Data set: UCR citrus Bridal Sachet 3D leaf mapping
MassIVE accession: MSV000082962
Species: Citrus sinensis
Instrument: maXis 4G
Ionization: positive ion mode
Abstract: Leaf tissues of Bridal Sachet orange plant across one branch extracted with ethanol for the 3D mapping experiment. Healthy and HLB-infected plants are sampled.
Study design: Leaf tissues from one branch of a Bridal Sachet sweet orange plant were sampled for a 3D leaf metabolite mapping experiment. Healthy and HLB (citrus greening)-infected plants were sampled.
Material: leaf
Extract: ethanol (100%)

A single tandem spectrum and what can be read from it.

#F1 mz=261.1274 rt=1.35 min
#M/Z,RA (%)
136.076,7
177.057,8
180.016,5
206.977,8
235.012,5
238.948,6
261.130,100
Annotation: Unassigned.
